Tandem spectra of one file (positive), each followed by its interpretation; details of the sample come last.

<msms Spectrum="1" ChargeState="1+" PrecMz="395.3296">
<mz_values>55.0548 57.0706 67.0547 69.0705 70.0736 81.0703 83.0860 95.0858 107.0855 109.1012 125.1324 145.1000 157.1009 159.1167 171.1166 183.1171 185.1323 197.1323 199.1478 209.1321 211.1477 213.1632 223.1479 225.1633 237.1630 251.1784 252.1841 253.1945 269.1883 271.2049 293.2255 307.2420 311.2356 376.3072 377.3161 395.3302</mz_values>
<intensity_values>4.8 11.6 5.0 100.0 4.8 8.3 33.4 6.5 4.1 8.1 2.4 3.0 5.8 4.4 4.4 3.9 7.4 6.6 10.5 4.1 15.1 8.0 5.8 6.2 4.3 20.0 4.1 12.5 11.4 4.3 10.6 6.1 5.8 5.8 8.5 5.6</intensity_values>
<label>"C4H7+" "C4H9+" "C5H7+" "C5H9+" "" "C6H9+" "C6H11+" "C7H11+" "C8H11+" "C8H13+" "" "" "C12H13+" "C12H15+" "C13H15+" "" "C14H17+" "C15H17+" "C15H19+" "C16H17+" "C16H19+" "C16H21+" "C17H19+" "C17H21+" "C18H21+" "C19H23+" "" "C19H25+" "" "C19H27O+" "C22H29+" "C23H31+ loss of C5H12O" "C22H31O+ loss of C6H12" "" "" "precursor"</label>
</msms>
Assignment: The ion is C28H43O+. Likely class: Steroids and steroid derivatives. Retention 13.1 min.

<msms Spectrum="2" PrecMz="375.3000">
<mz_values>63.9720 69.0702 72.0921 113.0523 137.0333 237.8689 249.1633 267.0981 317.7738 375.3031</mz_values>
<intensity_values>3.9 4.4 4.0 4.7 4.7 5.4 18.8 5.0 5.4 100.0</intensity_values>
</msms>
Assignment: No annotation. Retention 13.2 min.

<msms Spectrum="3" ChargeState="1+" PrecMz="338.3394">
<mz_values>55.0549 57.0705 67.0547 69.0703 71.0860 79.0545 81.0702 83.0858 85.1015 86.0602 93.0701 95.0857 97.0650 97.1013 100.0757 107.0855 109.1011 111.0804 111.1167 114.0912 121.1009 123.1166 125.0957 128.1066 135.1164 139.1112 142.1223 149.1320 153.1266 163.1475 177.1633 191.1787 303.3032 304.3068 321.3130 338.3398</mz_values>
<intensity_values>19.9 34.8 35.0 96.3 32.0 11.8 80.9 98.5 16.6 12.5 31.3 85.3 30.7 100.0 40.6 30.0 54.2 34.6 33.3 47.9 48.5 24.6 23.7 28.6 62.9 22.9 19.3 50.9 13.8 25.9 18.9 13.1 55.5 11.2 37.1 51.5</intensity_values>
<label>"C4H7+" "C4H9+" "C5H7+" "C5H9+" "C5H11+" "C6H7+" "C6H9+" "C6H11+" "C6H13+" "C4H8NO+" "C7H9+" "C7H11+" "C6H9O+" "C7H13+" "C5H10NO+" "C8H11+" "C8H13+" "C7H11O+" "C8H15+" "C6H12NO+" "C9H13+" "C9H15+" "C8H13O+" "C7H14NO+" "C10H15+" "C9H15O+" "C8H16NO+" "C11H17+" "C10H17O+" "C12H19+" "C13H21+" "" "C22H39+ loss of H2O + NH3" "" "" "precursor"</label>
</msms>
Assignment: The ion is C22H44NO+. Likely class: Fatty Acyls. Retention 13.8 min.

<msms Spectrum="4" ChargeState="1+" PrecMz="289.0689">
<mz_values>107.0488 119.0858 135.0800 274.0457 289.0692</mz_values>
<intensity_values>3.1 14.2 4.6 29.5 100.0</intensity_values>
<label>"C7H7O+" "" "" "C14H10O6+•" "precursor"</label>
</msms>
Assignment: Ion C15H13O6+, likely [M+H]+ of C15H12O6; structure open. Likely class: Benzopyrans. Retention 13.9 min.

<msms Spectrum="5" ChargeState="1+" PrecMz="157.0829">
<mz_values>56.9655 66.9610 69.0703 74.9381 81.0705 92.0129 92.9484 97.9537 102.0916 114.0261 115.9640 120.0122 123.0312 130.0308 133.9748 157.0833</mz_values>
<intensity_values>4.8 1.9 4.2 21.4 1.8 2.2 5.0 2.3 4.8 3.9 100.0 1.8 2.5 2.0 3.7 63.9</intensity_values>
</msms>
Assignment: Unknown. Retention 14.2 min.

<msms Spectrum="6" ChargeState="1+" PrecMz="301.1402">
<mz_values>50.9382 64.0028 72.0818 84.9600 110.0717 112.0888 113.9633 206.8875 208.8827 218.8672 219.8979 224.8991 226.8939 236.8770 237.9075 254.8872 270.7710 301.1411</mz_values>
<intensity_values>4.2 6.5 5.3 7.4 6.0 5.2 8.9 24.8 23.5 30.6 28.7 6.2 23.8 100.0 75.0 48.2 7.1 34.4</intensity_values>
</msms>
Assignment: Not annotated. Retention 14.5 min.

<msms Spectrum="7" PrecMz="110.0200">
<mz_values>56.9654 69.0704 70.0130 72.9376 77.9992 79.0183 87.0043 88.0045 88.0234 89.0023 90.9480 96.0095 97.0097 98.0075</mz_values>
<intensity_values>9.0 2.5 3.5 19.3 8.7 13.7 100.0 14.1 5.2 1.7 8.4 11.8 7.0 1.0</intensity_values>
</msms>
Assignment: Not annotated. Retention 14.5 min.

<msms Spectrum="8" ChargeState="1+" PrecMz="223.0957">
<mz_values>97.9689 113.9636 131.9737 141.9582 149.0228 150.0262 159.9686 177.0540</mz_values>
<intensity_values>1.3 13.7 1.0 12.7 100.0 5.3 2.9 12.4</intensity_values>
<label>"" "" "" "" "C8H5O3+ loss of C4H10O" "" "" "C10H9O3+ loss of C2H6O"</label>
</msms>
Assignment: Best structure, with high confidence: Diethyl phthalate, CCOC(=O)c1ccccc1C(=O)OCC (C12H14O4, [M+H]+). Likely class: Benzene and substituted derivatives. Retention 14.6 min.
Ranked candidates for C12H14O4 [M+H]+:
  Diethyl phthalate, CCOC(=O)c1ccccc1C(=O)OCC 0.95
  not listed 0.05

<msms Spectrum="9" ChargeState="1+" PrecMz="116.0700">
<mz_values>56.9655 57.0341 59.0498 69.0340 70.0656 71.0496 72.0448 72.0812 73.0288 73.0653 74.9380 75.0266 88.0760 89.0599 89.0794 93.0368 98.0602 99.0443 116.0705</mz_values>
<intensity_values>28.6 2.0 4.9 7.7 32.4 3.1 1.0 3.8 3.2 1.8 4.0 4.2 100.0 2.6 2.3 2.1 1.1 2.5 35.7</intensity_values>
<label>"" "" "C3H7O+ loss of C2H3NO" "C4H5O+ loss of CH5NO" "C4H8N+ loss of CH2O2" "" "" "" "" "" "" "" "C4H10NO+ loss of CO" "" "" "" "" "" "precursor"</label>
</msms>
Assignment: Ion C5H10NO2+, likely [M+H]+ of C5H9NO2; structure open. Retention 14.7 min.

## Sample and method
Listed for the study as a whole: Bacteria, Fungi
Acquired on: Q Exactive Plus
Run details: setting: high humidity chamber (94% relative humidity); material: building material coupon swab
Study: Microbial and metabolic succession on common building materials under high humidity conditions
